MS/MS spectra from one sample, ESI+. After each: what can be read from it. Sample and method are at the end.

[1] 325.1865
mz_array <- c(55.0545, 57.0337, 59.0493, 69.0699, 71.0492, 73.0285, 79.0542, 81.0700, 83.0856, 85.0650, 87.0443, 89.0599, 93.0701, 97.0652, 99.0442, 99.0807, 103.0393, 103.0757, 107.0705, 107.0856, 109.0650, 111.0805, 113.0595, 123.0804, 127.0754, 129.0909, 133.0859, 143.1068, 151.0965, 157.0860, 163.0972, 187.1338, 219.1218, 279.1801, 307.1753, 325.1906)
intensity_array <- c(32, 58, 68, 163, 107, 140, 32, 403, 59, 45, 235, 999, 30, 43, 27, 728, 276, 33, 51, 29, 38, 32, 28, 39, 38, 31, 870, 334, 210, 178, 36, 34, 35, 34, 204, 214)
Fragments: 133.0859 C6H13O3+, 99.0807 C6H11O+, 89.0599 C4H9O2+. Ion C14H29O8+, likely [M+H]+ of C14H28O8; structure open. RT 3.6 min.

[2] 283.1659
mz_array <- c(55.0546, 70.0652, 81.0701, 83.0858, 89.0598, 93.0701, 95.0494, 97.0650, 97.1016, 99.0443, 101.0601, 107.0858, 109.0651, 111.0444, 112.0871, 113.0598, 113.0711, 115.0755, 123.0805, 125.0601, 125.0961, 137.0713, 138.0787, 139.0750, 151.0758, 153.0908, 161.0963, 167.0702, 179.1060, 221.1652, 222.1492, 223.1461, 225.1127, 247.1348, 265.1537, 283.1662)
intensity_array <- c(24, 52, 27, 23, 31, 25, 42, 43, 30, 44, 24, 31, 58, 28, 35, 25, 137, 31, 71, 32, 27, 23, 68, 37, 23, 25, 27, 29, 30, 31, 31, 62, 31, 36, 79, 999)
Assigned ions: 265.1537 C14H21N2O3+, 123.0805 C8H11O+, 113.0711 C5H9N2O+. Formula C14H22N2O4 ([M+H]+), rings plus double bonds: 5. No structure assigned. RT 3.6 min.

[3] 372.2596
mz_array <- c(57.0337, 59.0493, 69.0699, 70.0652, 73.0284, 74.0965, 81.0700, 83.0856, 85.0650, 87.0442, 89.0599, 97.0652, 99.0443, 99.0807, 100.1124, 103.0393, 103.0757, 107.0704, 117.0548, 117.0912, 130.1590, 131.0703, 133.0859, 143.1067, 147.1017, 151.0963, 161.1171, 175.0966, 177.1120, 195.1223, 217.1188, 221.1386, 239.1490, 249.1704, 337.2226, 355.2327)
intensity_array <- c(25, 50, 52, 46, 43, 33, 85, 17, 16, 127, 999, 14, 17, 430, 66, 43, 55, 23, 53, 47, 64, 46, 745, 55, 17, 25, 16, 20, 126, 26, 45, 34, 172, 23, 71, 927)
Fragment formulas: 355.2327 C16H35O8+, 239.1490 C10H23O6+, 133.0859 C6H13O3+, 99.0807 C6H11O+, 89.0599 C4H9O2+, 87.0442 C4H7O2+. Ion C16H38NO8+, likely [M+NH4]+ of C16H34O8; structure open. RT 3.5 min.

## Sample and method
Source given for the study: Cyanobacteria
MS platform: Q Exactive
Preparation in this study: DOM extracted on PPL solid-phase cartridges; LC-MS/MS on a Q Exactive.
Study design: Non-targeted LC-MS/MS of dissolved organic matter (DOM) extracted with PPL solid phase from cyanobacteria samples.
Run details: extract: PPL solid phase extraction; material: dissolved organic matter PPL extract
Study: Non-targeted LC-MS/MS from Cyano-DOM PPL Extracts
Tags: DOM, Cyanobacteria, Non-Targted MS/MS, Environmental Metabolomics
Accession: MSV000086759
